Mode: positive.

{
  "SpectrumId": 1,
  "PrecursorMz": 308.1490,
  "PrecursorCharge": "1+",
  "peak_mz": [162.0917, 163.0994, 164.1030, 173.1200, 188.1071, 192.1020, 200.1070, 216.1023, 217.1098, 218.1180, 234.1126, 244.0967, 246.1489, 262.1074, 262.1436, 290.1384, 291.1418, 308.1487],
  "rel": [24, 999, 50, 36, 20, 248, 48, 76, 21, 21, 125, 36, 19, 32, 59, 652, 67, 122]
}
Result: The ion is C16H22NO5+. RT = 0.9 min.
Assigned peaks: m/z 163.0994 C10H13NO+•; m/z 192.1020 C11H14NO2+; m/z 200.1070 C13H14NO+; m/z 216.1023 C13H14NO2+ (C3H8O3 lost); m/z 234.1126 C13H16NO3+ (C3H6O2 lost); m/z 262.1436 C15H20NO3+ (CH2O2 lost); m/z 290.1384 C16H20NO4+ (H2O lost); m/z 308.1487 C16H22NO5+ (precursor)

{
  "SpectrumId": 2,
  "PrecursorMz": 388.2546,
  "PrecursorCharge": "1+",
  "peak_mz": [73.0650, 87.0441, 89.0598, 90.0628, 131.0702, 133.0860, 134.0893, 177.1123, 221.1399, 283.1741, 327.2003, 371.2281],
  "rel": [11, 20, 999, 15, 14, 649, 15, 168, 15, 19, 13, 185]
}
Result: [M+NH4]+ of C16H34O9: Octaethylene glycol, OCCOCCOCCOCCOCCOCCOCCOCCO. RT = 0.8 min.
Assigned peaks: m/z 89.0598 C4H9O2+; m/z 133.0860 C6H13O3+; m/z 177.1123 C8H17O4+; m/z 371.2281 C16H35O9+ (NH3 lost)
Candidates for C16H34O9 [M+NH4]+, with the chance of each: Octaethylene glycol, OCCOCCOCCOCCOCCOCCOCCOCCO: 0.91; other: 0.09

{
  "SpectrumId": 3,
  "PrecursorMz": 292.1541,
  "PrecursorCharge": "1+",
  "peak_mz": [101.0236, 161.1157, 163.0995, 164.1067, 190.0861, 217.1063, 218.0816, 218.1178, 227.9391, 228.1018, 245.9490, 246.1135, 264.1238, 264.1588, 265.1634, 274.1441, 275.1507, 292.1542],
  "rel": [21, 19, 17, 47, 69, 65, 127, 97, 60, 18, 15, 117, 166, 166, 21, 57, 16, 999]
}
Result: The ion is C16H22NO4+. RT = 0.9 min.
Assigned peaks: m/z 101.0236 C4H5O3+; m/z 164.1067 C10H14NO+; m/z 190.0861 C11H12NO2+; m/z 218.0816 C12H12NO3+ (C4H10O lost); m/z 218.1178 C13H16NO2+ (C3H6O2 lost); m/z 228.1018 C14H14NO2+ (C2H8O2 lost); m/z 246.1135 C14H16NO3+ (C2H6O lost); m/z 264.1238 C14H18NO4+ (C2H4 lost); m/z 264.1588 C15H22NO3+ (CO lost); m/z 274.1441 C16H20NO3+ (H2O lost); m/z 292.1542 C16H22NO4+ (precursor)

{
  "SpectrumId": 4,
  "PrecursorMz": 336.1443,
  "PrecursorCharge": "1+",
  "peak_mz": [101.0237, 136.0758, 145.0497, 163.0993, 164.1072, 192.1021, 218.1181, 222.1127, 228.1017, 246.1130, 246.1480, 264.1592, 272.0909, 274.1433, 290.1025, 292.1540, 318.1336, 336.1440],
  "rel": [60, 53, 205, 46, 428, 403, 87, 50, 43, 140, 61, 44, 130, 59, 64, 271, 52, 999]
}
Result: C17H22NO6+; most likely C17H21NO6 as [M+H]+. No structure assigned. RT = 0.9 min.
Assigned peaks: m/z 101.0237 C4H5O3+; m/z 136.0758 C8H10NO+; m/z 145.0497 C6H9O4+; m/z 163.0993 C10H13NO+•; m/z 164.1072 C10H14NO+; m/z 192.1021 C11H14NO2+; m/z 218.1181 C13H16NO2+; m/z 222.1127 C12H16NO3+; m/z 228.1017 C14H14NO2+; m/z 246.1130 C14H16NO3+ (C3H6O3 lost); m/z 246.1480 C15H20NO2+ (C2H2O4 lost); m/z 264.1592 C15H22NO3+ (C2O3 lost); m/z 272.0909 C15H14NO4+ (C2H8O2 lost); m/z 274.1433 C16H20NO3+ (CH2O3 lost); m/z 290.1025 C15H16NO5+ (C2H6O lost); m/z 292.1540 C16H22NO4+ (CO2 lost); m/z 318.1336 C17H20NO5+ (H2O lost); m/z 336.1440 C17H22NO6+ (precursor)

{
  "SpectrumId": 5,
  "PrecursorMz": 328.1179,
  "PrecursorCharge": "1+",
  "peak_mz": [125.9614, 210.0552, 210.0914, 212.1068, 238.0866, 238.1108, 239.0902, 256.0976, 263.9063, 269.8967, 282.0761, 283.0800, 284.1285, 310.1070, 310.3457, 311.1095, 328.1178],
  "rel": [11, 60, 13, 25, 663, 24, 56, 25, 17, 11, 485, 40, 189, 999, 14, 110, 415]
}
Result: C18H18NO5+; most likely C18H17NO5 as [M+H]+. No structure assigned. RT = 0.9 min.
Assigned peaks: m/z 210.0552 C13H8NO2+; m/z 238.0866 C15H12NO2+ (C3H6O3 lost); m/z 282.0761 C16H12NO4+ (C2H6O lost); m/z 284.1285 C17H18NO3+ (CO2 lost); m/z 310.1070 C18H16NO4+ (H2O lost); m/z 328.1178 C18H18NO5+ (precursor)

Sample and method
Mass spectrometer: Q-Exactive plus
This injection: run type: pooled QC
Study: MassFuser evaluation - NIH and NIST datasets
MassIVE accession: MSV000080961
